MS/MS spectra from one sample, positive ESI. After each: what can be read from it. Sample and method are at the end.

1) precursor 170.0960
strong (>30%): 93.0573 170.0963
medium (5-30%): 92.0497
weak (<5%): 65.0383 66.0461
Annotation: Composition C12H12N+; not identified further. Estimated probability 1.00. Retention 843 s.
Annotated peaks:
65.0383 C5H5+ (loss of C7H7N)
92.0497 C6H6N+ (loss of C6H6)
93.0573 C6H7N+•
170.0963 precursor

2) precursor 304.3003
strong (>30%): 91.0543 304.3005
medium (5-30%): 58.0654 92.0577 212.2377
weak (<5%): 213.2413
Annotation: Benzododecinium, CCCCCCCCCCCC[N+](C)(C)Cc1ccccc1 or a close isomer (C21H38N, [M]+). Likely class: Benzene and substituted derivatives. Estimated probability 0.96. Retention 916 s.
Annotated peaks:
58.0654 C3H8N+
91.0543 C7H7+
212.2377 C14H30N+ (loss of C7H8)
304.3005 precursor
Possible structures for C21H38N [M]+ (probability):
Benzododecinium, CCCCCCCCCCCC[N+](C)(C)Cc1ccccc1 (0.96)
none of these (0.04)

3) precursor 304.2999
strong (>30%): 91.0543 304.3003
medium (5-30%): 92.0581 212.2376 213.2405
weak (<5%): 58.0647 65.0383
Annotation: Benzododecinium, CCCCCCCCCCCC[N+](C)(C)Cc1ccccc1 or a close isomer (C21H38N, [M]+). Likely class: Benzene and substituted derivatives. Estimated probability 0.95. Retention 917 s.
Annotated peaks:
58.0647 C3H8N+
65.0383 C5H5+
91.0543 C7H7+
212.2376 C14H30N+ (loss of C7H8)
304.3003 precursor
Possible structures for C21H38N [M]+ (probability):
Benzododecinium, CCCCCCCCCCCC[N+](C)(C)Cc1ccccc1 (0.95)
none of these (0.05)

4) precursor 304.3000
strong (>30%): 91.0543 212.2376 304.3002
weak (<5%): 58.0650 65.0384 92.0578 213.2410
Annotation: Benzododecinium, CCCCCCCCCCCC[N+](C)(C)Cc1ccccc1 or a close isomer (C21H38N, [M]+). Likely class: Benzene and substituted derivatives. Estimated probability 0.95. Retention 920 s.
Annotated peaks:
65.0384 C5H5+
91.0543 C7H7+
212.2376 C14H30N+ (loss of C7H8)
304.3002 precursor
Possible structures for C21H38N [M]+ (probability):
Benzododecinium, CCCCCCCCCCCC[N+](C)(C)Cc1ccccc1 (0.95)
none of these (0.05)

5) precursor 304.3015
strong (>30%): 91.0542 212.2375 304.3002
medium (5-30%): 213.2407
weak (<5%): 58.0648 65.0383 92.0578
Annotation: Benzododecinium, CCCCCCCCCCCC[N+](C)(C)Cc1ccccc1 or a close isomer (C21H38N, [M]+). Likely class: Benzene and substituted derivatives. Estimated probability 0.95. Retention 921 s.
Annotated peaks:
58.0648 C3H8N+
65.0383 C5H5+
91.0542 C7H7+
212.2375 C14H30N+ (loss of C7H8)
304.3002 precursor
Possible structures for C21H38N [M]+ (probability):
Benzododecinium, CCCCCCCCCCCC[N+](C)(C)Cc1ccccc1 (0.95)
none of these (0.05)

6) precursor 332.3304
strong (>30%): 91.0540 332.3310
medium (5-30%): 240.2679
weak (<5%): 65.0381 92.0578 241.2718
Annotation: Benzyl-dimethyl-tetradecylammonium, CCCCCCCCCCCCCC[N+](C)(C)Cc1ccccc1 or a close isomer (C23H42N, [M]+). Likely class: Benzene and substituted derivatives. Estimated probability 0.95. Retention 998 s.
Annotated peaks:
65.0381 C5H5+
91.0540 C7H7+
240.2679 C16H34N+ (loss of C7H8)
332.3310 precursor
Possible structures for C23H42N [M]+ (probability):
Benzyl-dimethyl-tetradecylammonium, CCCCCCCCCCCCCC[N+](C)(C)Cc1ccccc1 (0.95)
none of these (0.05)

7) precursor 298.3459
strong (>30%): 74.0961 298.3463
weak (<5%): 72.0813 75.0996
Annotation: Composition C20H44N+; not identified further. Likely class: Organonitrogen compounds. Estimated probability 1.00. Retention 1000 s.
Annotated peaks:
72.0813 C4H10N+
74.0961 C4H12N+
298.3463 precursor

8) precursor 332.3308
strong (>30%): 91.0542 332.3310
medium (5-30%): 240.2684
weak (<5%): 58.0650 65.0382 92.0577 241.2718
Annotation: Benzyl-dimethyl-tetradecylammonium, CCCCCCCCCCCCCC[N+](C)(C)Cc1ccccc1 or a close isomer (C23H42N, [M]+). Likely class: Benzene and substituted derivatives. Estimated probability 0.96. Retention 1001 s.
Annotated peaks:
58.0650 C3H8N+
91.0542 C7H7+
240.2684 C16H34N+ (loss of C7H8)
332.3310 precursor
Possible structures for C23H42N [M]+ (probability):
Benzyl-dimethyl-tetradecylammonium, CCCCCCCCCCCCCC[N+](C)(C)Cc1ccccc1 (0.96)
none of these (0.04)

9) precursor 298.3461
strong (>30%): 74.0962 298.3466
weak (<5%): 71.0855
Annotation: Composition C20H44N+; not identified further. Likely class: Organonitrogen compounds. Estimated probability 1.00. Retention 1001 s.
Annotated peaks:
71.0855 C5H11+
74.0962 C4H12N+
298.3466 precursor

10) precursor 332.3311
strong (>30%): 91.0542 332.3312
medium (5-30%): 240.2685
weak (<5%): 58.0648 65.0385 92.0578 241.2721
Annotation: Benzyl-dimethyl-tetradecylammonium, CCCCCCCCCCCCCC[N+](C)(C)Cc1ccccc1 or a close isomer (C23H42N, [M]+). Likely class: Benzene and substituted derivatives. Estimated probability 0.96. Retention 1002 s.
Annotated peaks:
58.0648 C3H8N+
91.0542 C7H7+
240.2685 C16H34N+ (loss of C7H8)
332.3312 precursor
Possible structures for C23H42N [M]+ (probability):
Benzyl-dimethyl-tetradecylammonium, CCCCCCCCCCCCCC[N+](C)(C)Cc1ccccc1 (0.96)
none of these (0.04)

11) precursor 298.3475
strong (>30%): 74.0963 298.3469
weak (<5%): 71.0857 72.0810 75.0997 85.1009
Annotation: Composition C20H44N+; not identified further. Likely class: Organonitrogen compounds. Estimated probability 1.00. Retention 1004 s.
Annotated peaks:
71.0857 C5H11+
74.0963 C4H12N+
85.1009 C6H13+
298.3469 precursor

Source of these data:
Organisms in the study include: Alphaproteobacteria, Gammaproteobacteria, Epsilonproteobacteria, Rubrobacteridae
Mass spectrometer: maXis
Material: bacterial cells
Extract: acetone extract of biomass
Method: C18 reversed phase, positive ESI, maXis QToF
Study: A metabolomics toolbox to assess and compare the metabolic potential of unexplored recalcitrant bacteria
